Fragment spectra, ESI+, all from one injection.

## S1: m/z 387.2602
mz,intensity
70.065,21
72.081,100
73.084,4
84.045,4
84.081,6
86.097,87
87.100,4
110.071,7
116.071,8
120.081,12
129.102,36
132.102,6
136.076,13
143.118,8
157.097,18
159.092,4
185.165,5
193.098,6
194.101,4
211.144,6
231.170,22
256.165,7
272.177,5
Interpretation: Ion C18H35N4O5+, likely [M+H]+ of C18H34N4O5; structure open. Observed at 139 s.
Ranked candidates for C18H34N4O5 [M+H]+: CCC(C)C(NC(=O)C(NC(=O)C(NC(=O)CN)C(C)C)C(C)C)C(=O)O (in silico), p=0.08 | CC(C)CC(NC(=O)C(NC(=O)C(NC(=O)CN)C(C)C)C(C)C)C(=O)O (in silico), p=0.03 | none of these, p=0.89
Peak assignments: 70.065 C4H8N+ | 72.081 C4H10N+ | 84.045 C4H6NO+ | 84.081 C5H10N+ | 86.097 C5H12N+ | 110.071 C5H8N3+ | 116.071 C5H10NO2+ | 120.081 C8H10N+ | 129.102 C6H13N2O+ | 132.102 C6H14NO2+ | 136.076 C8H10NO+ | 143.118 C7H15N2O+ | 157.097 C7H13N2O2+ | 159.092 C10H11N2+ | 185.165 C10H21N2O+ | 193.098 C10H13N2O2+ (C8H22N2O3 lost) | 211.144 C11H19N2O2+ (C7H16N2O3 lost) | 231.170 C11H23N2O3+ (C7H12N2O2 lost) | 256.165 C12H22N3O3+ (C6H13NO2 lost) | 272.177 C16H22N3O+ (C2H13NO4 lost)

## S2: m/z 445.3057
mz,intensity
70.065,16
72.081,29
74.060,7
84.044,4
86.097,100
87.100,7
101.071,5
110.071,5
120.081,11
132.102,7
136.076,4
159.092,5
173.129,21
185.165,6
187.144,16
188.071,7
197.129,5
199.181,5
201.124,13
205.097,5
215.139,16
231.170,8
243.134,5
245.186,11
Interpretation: Ion C21H41N4O6+, likely [M+H]+ of C21H40N4O6; structure open. Observed at 157 s.
Peak assignments: 70.065 C4H8N+ | 72.081 C4H10N+ | 74.060 C3H8NO+ | 84.044 C4H6NO+ | 86.097 C5H12N+ | 101.071 C4H9N2O+ | 110.071 C5H8N3+ | 120.081 C8H10N+ | 132.102 C6H14NO2+ | 136.076 C8H10NO+ | 159.092 C10H11N2+ | 173.129 C8H17N2O2+ | 185.165 C10H21N2O+ | 187.144 C9H19N2O2+ | 188.071 C11H10NO2+ | 197.129 C10H17N2O2+ | 199.181 C11H23N2O+ | 201.124 C9H17N2O3+ | 205.097 C11H13N2O2+ | 215.139 C10H19N2O3+ | 231.170 C11H23N2O3+ | 243.134 C11H19N2O4+ | 245.186 C12H25N2O3+

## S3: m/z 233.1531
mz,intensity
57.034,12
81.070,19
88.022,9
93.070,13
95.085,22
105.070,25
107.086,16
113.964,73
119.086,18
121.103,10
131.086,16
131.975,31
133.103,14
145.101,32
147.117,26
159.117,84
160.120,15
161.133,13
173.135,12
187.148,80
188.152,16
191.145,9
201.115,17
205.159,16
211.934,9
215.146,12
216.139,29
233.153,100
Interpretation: Ion formula C15H21O2+; adduct and structure open. Observed at 195 s.
Peak assignments: 57.034 C3H5O+ (C12H16O lost) | 81.070 C6H9+ (C9H12O2 lost) | 93.070 C7H9+ (C8H12O2 lost) | 95.085 C7H11+ (C8H10O2 lost) | 105.070 C8H9+ (C7H12O2 lost) | 107.086 C8H11+ (C7H10O2 lost) | 119.086 C9H11+ (C6H10O2 lost) | 131.086 C10H11+ (C5H10O2 lost) | 145.101 C11H13+ (C4H8O2 lost) | 147.117 C11H15+ (C4H6O2 lost) | 159.117 C12H15+ (C3H6O2 lost) | 161.133 C12H17+ (C3H4O2 lost) | 187.148 C14H19+ (CH2O2 lost) | 205.159 C14H21O+ (CO lost) | 233.153 C15H21O2+ precursor

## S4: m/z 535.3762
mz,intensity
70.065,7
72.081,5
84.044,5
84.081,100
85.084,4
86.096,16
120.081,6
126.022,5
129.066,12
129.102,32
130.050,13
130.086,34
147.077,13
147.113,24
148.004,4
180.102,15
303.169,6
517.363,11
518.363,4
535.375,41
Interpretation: C30H51N2O6+ fits the precursor and fragments; [M+H]+ of C30H50N2O6. Structure not assigned. Observed at 200 s.
Peak assignments: 70.065 C4H8N+ | 72.081 C4H10N+ | 84.044 C4H6NO+ | 84.081 C5H10N+ | 86.096 C5H12N+ | 120.081 C8H10N+ | 129.066 C5H9N2O2+ | 129.102 C6H13N2O+ | 130.050 C5H8NO3+ | 130.086 C6H12NO2+ | 147.077 C5H11N2O3+ | 147.113 C6H15N2O2+ | 180.102 C10H14NO2+ | 303.169 C17H23N2O3+ | 517.363 C30H49N2O5+ (H2O lost) | 535.375 C30H51N2O6+ precursor

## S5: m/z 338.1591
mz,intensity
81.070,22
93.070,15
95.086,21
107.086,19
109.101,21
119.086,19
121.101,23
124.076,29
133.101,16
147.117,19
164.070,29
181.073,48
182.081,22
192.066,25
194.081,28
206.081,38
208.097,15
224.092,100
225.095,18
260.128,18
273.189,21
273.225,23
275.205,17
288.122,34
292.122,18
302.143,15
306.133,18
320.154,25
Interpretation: Ion formula C17H24NO6+; adduct and structure open. Observed at 210 s.
Peak assignments: 81.070 C6H9+ | 93.070 C7H9+ | 95.086 C7H11+ | 107.086 C8H11+ | 109.101 C8H13+ | 119.086 C9H11+ | 121.101 C9H13+ | 124.076 C7H10NO+ | 133.101 C10H13+ | 147.117 C11H15+ (C6H9NO6 lost) | 164.070 C9H10NO2+ (C8H14O4 lost) | 181.073 C9H11NO3+• | 182.081 C9H12NO3+ (C8H12O3 lost) | 192.066 C10H10NO3+ (C7H14O3 lost) | 194.081 C10H12NO3+ (C7H12O3 lost) | 206.081 C11H12NO3+ (C6H12O3 lost) | 208.097 C11H14NO3+ (C6H10O3 lost) | 224.092 C11H14NO4+ (C6H10O2 lost) | 260.128 C15H18NO3+ (C2H6O3 lost) | 288.122 C16H18NO4+ (CH6O2 lost) | 306.133 C16H20NO5+ (CH4O lost)

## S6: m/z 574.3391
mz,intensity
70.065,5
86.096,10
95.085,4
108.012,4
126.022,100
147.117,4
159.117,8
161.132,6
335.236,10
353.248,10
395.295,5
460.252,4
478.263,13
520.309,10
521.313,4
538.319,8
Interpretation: Ion C29H52NO8S+, likely [M+H]+ of C29H51NO8S; structure open. Likely class: Steroids and steroid derivatives. Observed at 214 s.
Peak assignments: 70.065 C4H8N+ | 86.096 C5H12N+ | 95.085 C7H11+ | 108.012 C2H6NO2S+ | 126.022 C2H8NO3S+ | 147.117 C11H15+ | 159.117 C12H15+ | 161.132 C12H17+ | 395.295 C27H39O2+ (C2H13NO6S lost) | 460.252 C26H38NO4S+ (C3H14O4 lost) | 478.263 C26H40NO5S+ (C3H12O3 lost) | 520.309 C29H46NO5S+ (3 H2O lost) | 538.319 C29H48NO6S+ (2 H2O lost)

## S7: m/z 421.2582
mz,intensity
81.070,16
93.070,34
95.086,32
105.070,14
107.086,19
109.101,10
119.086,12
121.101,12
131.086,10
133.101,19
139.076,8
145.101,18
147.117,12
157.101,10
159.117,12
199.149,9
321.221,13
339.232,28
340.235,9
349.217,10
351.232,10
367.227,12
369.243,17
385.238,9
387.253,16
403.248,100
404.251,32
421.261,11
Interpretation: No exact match. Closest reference: Digitoxigenin, CC12CCC(O)CC1CCC1C2CCC2(C)C(C3=CC(=O)OC3)CCC12O ([M+H]+ 375.2530), shifted by +46.0055 (+CH2O2). So [M+H]+ of C24H36O6. The link is tentative. Observed at 247 s.
Peak assignments: 81.070 C6H9+ | 93.070 C7H9+ | 95.086 C7H11+ | 105.070 C8H9+ | 107.086 C8H11+ | 109.101 C8H13+ | 119.086 C9H11+ | 121.101 C9H13+ | 131.086 C10H11+ | 133.101 C10H13+ | 139.076 C8H11O2+ | 145.101 C11H13+ | 147.117 C11H15+ | 157.101 C12H13+ | 159.117 C12H15+ | 199.149 C15H19+ | 321.221 C23H29O+ (CH8O5 lost) | 339.232 C23H31O2+ (CH6O4 lost) | 367.227 C24H31O3+ (3 H2O lost) | 385.238 C24H33O4+ (2 H2O lost) | 403.248 C24H35O5+ (H2O lost) | 421.261 C24H37O6+ precursor

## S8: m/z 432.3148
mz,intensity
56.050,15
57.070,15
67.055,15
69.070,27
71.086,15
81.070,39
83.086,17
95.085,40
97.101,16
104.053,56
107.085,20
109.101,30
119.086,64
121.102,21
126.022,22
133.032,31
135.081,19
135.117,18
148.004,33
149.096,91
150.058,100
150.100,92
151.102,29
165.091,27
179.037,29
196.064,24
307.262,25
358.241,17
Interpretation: Ion C23H46NO4S+, likely [M+H]+ of C23H45NO4S; structure open. Likely class: Carboxylic acids and derivatives. Observed at 325 s.
Peak assignments: 56.050 C3H6N+ | 57.070 C4H9+ | 67.055 C5H7+ | 69.070 C5H9+ | 71.086 C5H11+ | 81.070 C6H9+ | 83.086 C6H11+ | 95.085 C7H11+ | 97.101 C7H13+ | 104.053 C4H10NS+ | 107.085 C8H11+ | 109.101 C8H13+ | 119.086 C9H11+ | 121.102 C9H13+ | 126.022 C2H8NO3S+ | 133.032 C5H9O2S+ | 135.081 C9H11O+ | 135.117 C10H15+ | 149.096 C10H13O+ | 150.058 C5H12NO2S+ | 165.091 C10H13O2+ | 179.037 C6H11O4S+ | 196.064 C6H14NO4S+ | 307.262 C20H35O2+ (C3H11NO2S lost) | 358.241 C19H36NO3S+ (C4H10O lost)

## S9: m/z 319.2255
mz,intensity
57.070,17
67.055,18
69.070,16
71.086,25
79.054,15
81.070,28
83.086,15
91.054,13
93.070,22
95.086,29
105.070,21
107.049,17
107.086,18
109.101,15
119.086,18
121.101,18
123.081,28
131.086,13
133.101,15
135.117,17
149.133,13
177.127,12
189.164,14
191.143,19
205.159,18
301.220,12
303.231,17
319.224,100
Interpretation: Level 3: related to FA 20:4, with +O -H2 (+13.9793 Da). Ion C20H31O3+, neutral C20H30O3. Treat the relationship as a lead only. Observed at 327 s.
Peak assignments: 57.070 C4H9+ | 67.055 C5H7+ | 69.070 C5H9+ | 71.086 C5H11+ | 79.054 C6H7+ | 81.070 C6H9+ | 83.086 C6H11+ | 91.054 C7H7+ | 93.070 C7H9+ | 95.086 C7H11+ | 105.070 C8H9+ | 107.049 C7H7O+ | 107.086 C8H11+ | 109.101 C8H13+ | 119.086 C9H11+ | 121.101 C9H13+ (C11H18O3 lost) | 123.081 C8H11O+ (C12H20O2 lost) | 131.086 C10H11+ (C10H20O3 lost) | 133.101 C10H13+ (C10H18O3 lost) | 135.117 C10H15+ (C10H16O3 lost) | 149.133 C11H17+ (C9H14O3 lost) | 177.127 C12H17O+ (C8H14O2 lost) | 191.143 C13H19O+ (C7H12O2 lost) | 319.224 C20H31O3+ precursor

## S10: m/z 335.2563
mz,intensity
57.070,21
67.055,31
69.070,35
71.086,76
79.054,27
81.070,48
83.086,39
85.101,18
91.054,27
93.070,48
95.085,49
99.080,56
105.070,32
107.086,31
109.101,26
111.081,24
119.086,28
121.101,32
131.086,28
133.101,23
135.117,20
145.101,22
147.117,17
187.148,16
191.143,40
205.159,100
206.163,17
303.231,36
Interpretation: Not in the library, but it fragments like FA 18:4 offset by +58.0419 = +C3H6O. So [M+H]+ of C21H34O3. The formula is firmer than the structure. Observed at 342 s.
Peak assignments: 57.070 C4H9+ | 67.055 C5H7+ | 69.070 C5H9+ | 71.086 C5H11+ | 79.054 C6H7+ | 81.070 C6H9+ | 83.086 C6H11+ | 91.054 C7H7+ | 93.070 C7H9+ | 95.085 C7H11+ | 99.080 C6H11O+ | 105.070 C8H9+ | 107.086 C8H11+ | 109.101 C8H13+ | 111.081 C7H11O+ | 119.086 C9H11+ | 121.101 C9H13+ | 131.086 C10H11+ | 133.101 C10H13+ | 135.117 C10H15+ | 145.101 C11H13+ (C10H22O3 lost) | 147.117 C11H15+ (C10H20O3 lost) | 191.143 C13H19O+ (C8H16O2 lost) | 205.159 C14H21O+ (C7H14O2 lost)

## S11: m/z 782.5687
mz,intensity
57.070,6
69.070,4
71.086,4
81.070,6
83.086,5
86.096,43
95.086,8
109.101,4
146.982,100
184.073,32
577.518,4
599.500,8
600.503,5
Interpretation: Lipid PC 34:1 (C42H82NO8P, [M+Na]+); chains and positions are not fixed. Observed at 342 s.
Peak assignments: 57.070 C4H9+ | 69.070 C5H9+ | 71.086 C5H11+ | 81.070 C6H9+ | 83.086 C6H11+ | 86.096 C5H12N+ | 95.086 C7H11+ | 109.101 C8H13+ | 146.982 C2H5NaO4P+

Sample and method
Source: Mus musculus
MS platform: Q-Exactive
Preparation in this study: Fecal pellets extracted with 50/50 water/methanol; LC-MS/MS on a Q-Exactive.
Material: feces
Latitude and longitude as deposited: 32.84 N, 117.26 W
Medium: high-fat diet
Extract: 50/50 water/methanol
Treatment: room air control
Time: collection 3
Cage: 8
Dose: 6 weeks
Genotype: LDLR knockout
Setting: On counter
Dataset: Mouse Fecal Metabolites
Tags: Mouse, Fecal, Feces
Repository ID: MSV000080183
